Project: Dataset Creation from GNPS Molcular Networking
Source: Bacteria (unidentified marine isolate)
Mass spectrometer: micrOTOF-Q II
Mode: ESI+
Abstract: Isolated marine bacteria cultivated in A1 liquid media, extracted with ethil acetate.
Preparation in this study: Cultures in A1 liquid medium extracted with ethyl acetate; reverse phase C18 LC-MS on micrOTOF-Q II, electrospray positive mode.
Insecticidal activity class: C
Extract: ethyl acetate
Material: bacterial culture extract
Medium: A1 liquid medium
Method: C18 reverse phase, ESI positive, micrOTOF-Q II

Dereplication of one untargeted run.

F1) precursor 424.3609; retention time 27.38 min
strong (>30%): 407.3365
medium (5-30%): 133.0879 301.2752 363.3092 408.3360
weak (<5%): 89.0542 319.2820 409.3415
Ion formula C22H50NO6+; adduct and structure open. Class: Organooxygen compounds. Confidence 0.96.
Peaks: 407.3365 = C22H47O6+; 363.3092 = C20H43O5+

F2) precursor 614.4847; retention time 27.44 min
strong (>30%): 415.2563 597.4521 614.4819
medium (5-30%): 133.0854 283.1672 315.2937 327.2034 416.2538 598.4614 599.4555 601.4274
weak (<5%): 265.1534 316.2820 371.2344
Likely formula C31H64O10 ([M+NH4]+, ion C31H68NO10+). Class: Organooxygen compounds. Confidence 0.92.
Structure candidates for C31H64O10 [M+NH4]+, most likely first: CCCCCCCCCCCCCOCCOCCOCCOCCOCCOCCOCCOCCOCCO, p=30%; CC(C)CCCCCCCCCCOCCOCCOCCOCCOCCOCCOCCOCCOCCO, p=7%; CCCCCCCCCCC(C)COCCOCCOCCOCCOCCOCCOCCOCCOCCO, p=5%; other, p=58%
Peaks: 614.4819 = precursor; 597.4521 = C31H65O10+; 415.2563 = C18H39O10+; 316.2820 = C18H38NO3+; 283.1672 = C19H23O2+; 133.0854 = C6H13O3+

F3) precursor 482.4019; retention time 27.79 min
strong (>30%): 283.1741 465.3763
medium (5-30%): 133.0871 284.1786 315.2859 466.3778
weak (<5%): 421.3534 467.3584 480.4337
Likely formula C25H52O7 ([M+NH4]+, ion C25H56NO7+). Confidence 0.93.
Structure candidates for C25H52O7 [M+NH4]+, most likely first: CCCCCCCCCCCCCOCCOCCOCCOCCOCCOCCO, p=30%; CCCCCCCCCCCC(C)OCCOCCOCCOCCOCCOCCO (in silico), p=6%; CCCCCCC(CCCCC)COCCOCCOCCOCCOCCOCCO, p=3%; other, p=61%
Peaks: 465.3763 = C25H53O7+; 421.3534 = C23H49O6+; 283.1741 = C12H27O7+

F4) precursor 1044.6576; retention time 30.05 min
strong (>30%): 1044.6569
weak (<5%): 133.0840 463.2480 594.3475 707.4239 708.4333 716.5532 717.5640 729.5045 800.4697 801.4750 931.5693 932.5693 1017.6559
Surfactin B, CC(C)CCCCCCCCC1CC(=O)NC(CCC(=O)O)C(=O)NC(CC(C)C)C(=O)NC(CC(C)C)C(=O)NC(C(C)C)C(=O)NC(CC(=O)O)C(=O)NC(CC(C)C)C(=O)NC(CC(C)C)C(=O)O1 or a close isomer (C52H91N7O13, [M+Na]+). Class: Peptidomimetics. Confidence 0.97.
Structure candidates for C52H91N7O13 [M+Na]+, most likely first: Surfactin B, CC(C)CCCCCCCCC1CC(=O)NC(CCC(=O)O)C(=O)NC(CC(C)C)C(=O)NC(CC(C)C)C(=O)NC(C(C)C)C(=O)NC(CC(=O)O)C(=O)NC(CC(C)C)C(=O)NC(CC(C)C)C(=O)O1, p=22%; CCC(C)CCCCCCCC1CC(=O)NC(CCC(=O)O)C(=O)NC(CC(C)C)C(=O)NC(CC(C)C)C(=O)NC(C(C)C)C(=O)NC(CC(=O)O)C(=O)NC(CC(C)C)C(=O)NC(CC(C)C)C(=O)O1, p=13%; Surfactin, CCCCCCCCCCCC1CC(=O)NC(CCC(=O)O)C(=O)NC(CC(C)C)C(=O)NC(CC(C)C)C(=O)NC(C(C)C)C(=O)NC(CC(=O)O)C(=O)NC(CC(C)C)C(=O)NC(CC(C)C)C(=O)O1, p=12%; CCC(C)C1NC(=O)C(CC(C)C)NC(=O)C(CC(=O)O)NC(=O)C(C(C)C)NC(=O)C(CC(C)C)NC(=O)C(CC(C)C)NC(=O)C(CCC(=O)O)NC(=O)CC(CCCCCCCCC(C)C)OC1=O, p=9%; other, p=44%

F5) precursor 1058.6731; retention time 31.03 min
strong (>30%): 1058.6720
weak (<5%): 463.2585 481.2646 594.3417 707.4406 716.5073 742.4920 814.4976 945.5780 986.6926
Likely formula C53H93N7O13 ([M+Na]+, ion C53H93N7NaO13+). Confidence 1.00.
Structure candidates for C53H93N7O13 [M+Na]+, most likely first: Surfactin C, CC(C)CCCCCCCCCC1CC(O)=NC(CCC(=O)O)C(O)=NC(CC(C)C)C(O)=NC(CC(C)C)C(O)=NC(C(C)C)C(O)=NC(CC(=O)O)C(O)=NC(CC(C)C)C(O)=NC(CC(C)C)C(=O)O1, p=30%; CCCCCCCCCCCCC1CC(=O)NC(CCC(=O)O)C(=O)NC(CC(C)C)C(=O)NC(CC(C)C)C(=O)NC(C(C)C)C(=O)NC(CC(=O)O)C(=O)NC(CC(C)C)C(=O)NC(CC(C)C)C(=O)O1, p=17%; CCC(C)CCCCCCCCC1CC(=O)NC(CCC(=O)O)C(=O)NC(CC(C)C)C(=O)NC(CC(C)C)C(=O)NC(C(C)C)C(=O)NC(CC(=O)O)C(=O)NC(CC(C)C)C(=O)NC(C(C)CC)C(=O)O1, p=7%; Anteiso-C15 Ile2,7 surfactin, CCC(C)CCCCCCCCC1CC(=O)NC(CCC(=O)O)C(=O)NC(C(C)CC)C(=O)NC(CC(C)C)C(=O)NC(C(C)C)C(=O)NC(CC(=O)O)C(=O)NC(CC(C)C)C(=O)NC(C(C)CC)C(=O)O1, p=6%; other, p=40%

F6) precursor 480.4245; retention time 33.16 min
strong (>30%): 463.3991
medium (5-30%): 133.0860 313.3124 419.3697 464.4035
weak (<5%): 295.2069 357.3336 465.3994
Likely formula C26H54O6 ([M+NH4]+, ion C26H58NO6+). Class: Organooxygen compounds. Confidence 0.97.
Structure candidates for C26H54O6 [M+NH4]+, most likely first: 2-[2-[2-[2-(2-hexadecoxyethoxy)ethoxy]ethoxy]ethoxy]ethanol, CCCCCCCCCCCCCCCCOCCOCCOCCOCCOCCO, p=46%; other, p=54%
Peaks: 463.3991 = C26H55O6+; 419.3697 = C24H51O5+

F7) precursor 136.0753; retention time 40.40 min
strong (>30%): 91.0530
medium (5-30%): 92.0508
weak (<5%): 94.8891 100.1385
Ion formula C8H10NO+; adduct and structure open. Confidence 0.95.
Peaks: 92.0508 = C6H6N+; 91.0530 = C7H7+

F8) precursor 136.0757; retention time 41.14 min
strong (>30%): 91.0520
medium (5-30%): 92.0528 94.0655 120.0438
Ion formula C8H10NO+; adduct and structure open. Confidence 1.00.
Peaks: 120.0438 = C7H6NO+; 94.0655 = C6H8N+; 91.0520 = C7H7+
